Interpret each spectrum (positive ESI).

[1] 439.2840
strong (>30%): 69.0700 [C5H9+]
medium (5-30%): 57.0702 [C4H9+] 81.0700 [C6H9+] 83.0856 [C6H11+] 95.0856 [C7H11+] 107.0856 [C8H11+] 109.1012 [C8H13+] 163.0733 165.0911 [C10H13O2+] 393.2790 [C27H37O2+ loss of CH2O2]
Ion formula probably C28H39O4+. (p = 0.84). Elutes at 483 s.

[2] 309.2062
strong (>30%): 81.0700 [C6H9+] 95.0856 [C7H11+] 109.0649 [C7H9O+] 135.1169 [C10H15+] 137.0598 [C8H9O2+] 291.1953 [C18H27O3+ loss of H2O]
medium (5-30%): 71.0492 [C4H7O+] 93.0700 [C7H9+] 121.1012 273.1850 [C18H25O2+ loss of 2 H2O]
The ion is C18H29O4+. (p = 0.99). Elutes at 485 s.

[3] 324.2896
strong (>30%): 62.0603 [C2H8NO+]
medium (5-30%): 67.0544 [C5H7+] 69.0700 [C5H9+] 81.0700 [C6H9+] 83.0856 [C6H11+] 95.0856 [C7H11+] 97.1012 [C7H13+] 123.0805 [C8H11O+] 282.2792 [C18H36NO+ loss of C2H2O] 324.2899 [C20H38NO2+ (precursor)]
[M+H]+ of NAE 18:2, C20H37NO2 (rule-based lipid annotation). Elutes at 486 s.

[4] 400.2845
strong (>30%): 156.1020 [C8H14NO2+] 200.0919 201.1639 [C15H21+] 382.2749 [C25H36NO2+ loss of H2O] 400.2866 [C25H38NO3+ (precursor)]
medium (5-30%): 145.1013 [C11H13+] 182.1176 [C10H16NO2+] 187.1482 [C14H19+] 196.0970 [C10H14NO3+] 203.1796 [C15H23+]
Likely formula C25H37NO3 ([M+H]+, ion C25H38NO3+). (p = 0.92). Elutes at 488 s.
Possible structures for C25H37NO3 [M+H]+ (probability): CC=C(C)C1C(C)=CC2CCCC(C)C2C1C(=O)C1=C(O)C(C(C)C)N(C)C1=O (42%) | CC=C(C)C1C(C)=CC2CCCC(C)C2C1C(O)=C1C(=O)NC(C(C)CC)C1=O (in silico) (4%) | other (54%)

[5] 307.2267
strong (>30%): 109.0648 [C7H9O+] 137.0598 [C8H9O2+] 165.1275 [C11H17O+] 307.2265 [C19H31O3+ (precursor)]
medium (5-30%): 81.0335 [C5H5O+] 81.0699 [C6H9+] 83.0855 [C6H11+] 95.0492 [C6H7O+] 95.0856 [C7H11+] 275.2006 [C18H27O2+ loss of CH4O]
The ion is C19H31O3+. (p = 1.00). Elutes at 488 s.

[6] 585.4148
strong (>30%): 137.0598 [C8H9O2+] 293.2111 [C18H29O3+]
medium (5-30%): 81.0699 [C6H9+] 109.0648 [C7H9O+] 165.1274 [C11H17O+] 275.2006 [C18H27O2+] 294.2144 319.2270 [C20H31O3+] 415.3203 [C27H43O3+] 585.4151 [C36H57O6+ (precursor)]
The ion is C36H57O6+. (p = 0.96). Elutes at 489 s.

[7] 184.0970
strong (>30%): 139.0754 [C8H11O2+ loss of CH3NO] 184.0968 [C9H14NO3+ (precursor)]
medium (5-30%): 125.0598 [C7H9O2+ loss of C2H5NO] 141.9834 142.0498 [C6H8NO3+ loss of C3H6] 166.0861 [C9H12NO2+ loss of H2O] 167.0704 [C9H11O3+ loss of NH3]
weak (<5%): 97.0649 [C6H9O+ loss of C3H5NO2] 142.0864 [C7H12NO2+ loss of C2H2O] 157.0860 [C8H13O3+ loss of HCN]
The ion is C9H14NO3+. (p = 0.99). Elutes at 490 s.

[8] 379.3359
strong (>30%): 69.0700 [C5H9+]
medium (5-30%): 57.0702 [C4H9+] 81.0699 [C6H9+] 83.0855 [C6H11+] 95.0855 [C7H11+] 125.1325 [C9H17+] 145.1012 [C11H13+] 159.1169 [C12H15+] 253.1951 [C19H25+] 379.3360 [C28H43+ (precursor)]
The ion is C28H43+. Class: Steroids and steroid derivatives. (p = 1.00). Elutes at 491 s.
Possible structures (probability): Ergosterol, CC(C)C(C)C=CC(C)C1CCC2C3=CC=C4CC(O)CCC4(C)C3CCC21C as [M+H-H2O]+ (26%) | CC(C)C(C)C=CC(C)C1CCC2C3C(O)C=C4CC(O)CCC4(C)C3CCC12C as [M+H-2H2O]+ (8%) | CC1=C(C=CC2=CCCC3(C)C2CCC3C(C)C=CC(C)C(C)C)CC(O)CC1 as [M+H-H2O]+ (4%) | ergosta-7,22-diene-3beta,6beta-diol, CC(C)C(C)C=CC(C)C1CCC2C3=CC(O)C4CC(O)CCC4(C)C3CCC21C as [M+H-2H2O]+ (3%) | other (59%)

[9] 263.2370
strong (>30%): 81.0699 [C6H9+] 95.0855 [C7H11+] 109.1012 [C8H13+] 245.2264 [C18H29+ loss of H2O] 263.2369 [C18H31O+ (precursor)]
medium (5-30%): 67.0544 [C5H7+] 121.1012 123.1168 [C9H15+] 133.1012 147.1168 [C11H15+]
The ion is C18H31O+. Class: Fatty Acyls. May be an in-source fragment. (p = 1.00). Elutes at 492 s.

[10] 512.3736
strong (>30%): 69.0700 [C5H9+] 83.0855 [C6H11+] 105.0699 [C8H9+] 119.0856 [C9H11+] 131.0856 [C10H11+] 137.0598 [C8H9O2+] 145.1012 [C11H13+] 159.1169 [C12H15+] 293.2112 [C18H29O3+] 379.3354 [C28H43+]
Ion formula probably C32H50NO4+. Class: Steroids and steroid derivatives. (p = 0.90). Elutes at 492 s.

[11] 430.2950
strong (>30%): 214.1074 [C10H16NO4+] 412.2845 [C26H38NO3+ loss of H2O]
medium (5-30%): 161.1325 [C12H17+] 170.1176 [C9H16NO2+ from *c1c(O)c(C(C)CC)n(C)c1O] 182.1177 [C10H16NO2+] 340.2269 [C22H30NO2+ loss of C4H10O2] 358.2377 [C22H32NO3+ from *C1C=CC2CC(C)CC(C)C2C1C(=O)c1c(O)c(C(C)CC)n(C)c1O] 394.2738 [C26H36NO2+ loss of 2 H2O] 413.2879 430.2950 [C26H40NO4+ (precursor)]
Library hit: CCC(C)c1c(O)c(C(=O)C2C3C(C)CC(C)CC3C=CC2C2(C)OC2C)c(O)n1C; C26H39NO4; [M+H]+. Elutes at 493 s.

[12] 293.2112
strong (>30%): 109.0648 [C7H9O+] 137.0598 [C8H9O2+] 165.1274 [C11H17O+] 293.2110 [C18H29O3+ (precursor)]
medium (5-30%): 81.0335 [C5H5O+] 81.0699 [C6H9+] 83.0855 [C6H11+] 95.0492 [C6H7O+] 257.0809 275.2006 [C18H27O2+ loss of H2O]
The ion is C18H29O3+. (p = 0.99). Elutes at 493 s.

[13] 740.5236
strong (>30%): 67.0544 [C5H7+] 81.0699 [C6H9+] 95.0855 [C7H11+] 306.2790 [C20H36NO+] 599.5031 [C39H67O4+]
medium (5-30%): 69.0700 [C5H9+] 93.0699 [C7H9+] 109.1012 [C8H13+] 337.2735 [C21H37O3+] 600.5065
Fragments are those of a phosphatidylethanolamine. Mass fits PE 36:4, C41H74NO8P, as [M+H]+. Elutes at 494 s.

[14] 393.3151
strong (>30%): 69.0700 [C5H9+] 182.1177 393.3151 [C28H41O+ (precursor)]
medium (5-30%): 57.0702 [C4H9+] 83.0855 [C6H11+] 95.0855 [C7H11+] 227.1431 [C16H19O+] 267.1744 [C19H23O+] 268.1819 [C19H24O+•] 375.3044 [C28H39+ loss of H2O]
The ion is C28H41O+. Class: Steroids and steroid derivatives. (p = 0.96). Elutes at 495 s.

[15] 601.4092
strong (>30%): 137.0598 [C8H9O2+] 293.2111 [C18H29O3+]
medium (5-30%): 81.0699 [C6H9+] 95.0855 [C7H11+] 109.0648 [C7H9O+] 165.1274 [C11H17O+] 275.2006 [C18H27O2+] 291.1954 [C18H27O3+] 413.3046 [C27H41O3+] 601.4120 [C36H57O7+ (precursor)]
Ion formula probably C36H57O7+. (p = 0.56). Elutes at 495 s.

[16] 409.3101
strong (>30%): 409.3101 [C28H41O2+ (precursor)]
medium (5-30%): 57.0702 [C4H9+] 69.0700 [C5H9+] 83.0856 [C6H11+] 95.0856 [C7H11+] 171.1169 [C13H15+] 201.1275 [C14H17O+] 229.1587 [C16H21O+] 391.2990 [C28H39O+ loss of H2O]
weak (<5%): 231.1742 [C16H23O+]
The ion is C28H41O2+. (p = 0.94). Elutes at 496 s.

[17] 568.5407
strong (>30%): 170.1539 [C10H20NO+] 184.1696 [C11H22NO+] 568.5400 [C34H70N3O3+ (precursor)]
medium (5-30%): 368.3519 [C23H46NO2+]
weak (<5%): 102.0914 [C5H12NO+] 123.1168 [C9H15+] 171.1574 185.1730 311.2941 [C20H39O2+] 382.3675 [C24H48NO2+]
Level 4: C34H69N3O3 | [M+H]+. Elutes at 497 s.

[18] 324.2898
strong (>30%): 62.0603 [C2H8NO+]
medium (5-30%): 67.0544 [C5H7+] 69.0700 [C5H9+] 81.0699 [C6H9+] 83.0855 [C6H11+] 95.0855 [C7H11+] 109.1012 [C8H13+] 283.2251 324.2896 [C20H38NO2+ (precursor)]
weak (<5%): 93.0699 [C7H9+]
[M+H]+ of NAE 18:2, C20H37NO2. (p = 0.96). Elutes at 498 s.

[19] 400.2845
strong (>30%): 156.1019 [C8H14NO2+] 200.0917 201.1638 [C15H21+] 382.2743 [C25H36NO2+ loss of H2O] 400.2855 [C25H38NO3+ (precursor)]
medium (5-30%): 145.1012 [C11H13+] 149.1325 [C11H17+] 182.1175 [C10H16NO2+] 187.1481 [C14H19+] 203.1794 [C15H23+]
Likely formula C25H37NO3 ([M+H]+, ion C25H38NO3+). (p = 0.92). Elutes at 499 s.
Possible structures for C25H37NO3 [M+H]+ (probability): CC=C(C)C1C(C)=CC2CCCC(C)C2C1C(=O)C1=C(O)C(C(C)C)N(C)C1=O (42%) | CC=C(C)C1C(C)=CC2CCCC(C)C2C1C(O)=C1C(=O)NC(C(C)CC)C1=O (in silico) (4%) | other (54%)

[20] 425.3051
strong (>30%): 69.0700 [C5H9+] 83.0855 [C6H11+] 189.0910 [C12H13O2+] 407.2943 [C28H39O2+ loss of H2O] 425.3045 [C28H41O3+ (precursor)]
medium (5-30%): 57.0702 [C4H9+] 81.0699 [C6H9+] 95.0855 [C7H11+] 231.1379 [C15H19O2+] 283.1695 [C19H23O2+]
The ion is C28H41O3+. (p = 1.00). Elutes at 499 s.

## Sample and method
Sample origin: Alternaria
Instrument: Q Exactive
Run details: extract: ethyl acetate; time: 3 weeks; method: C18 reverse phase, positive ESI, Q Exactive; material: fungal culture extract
Project: Chemical and Genetic Fungal Diversity
Tags: LCMS, ALTERNARIA
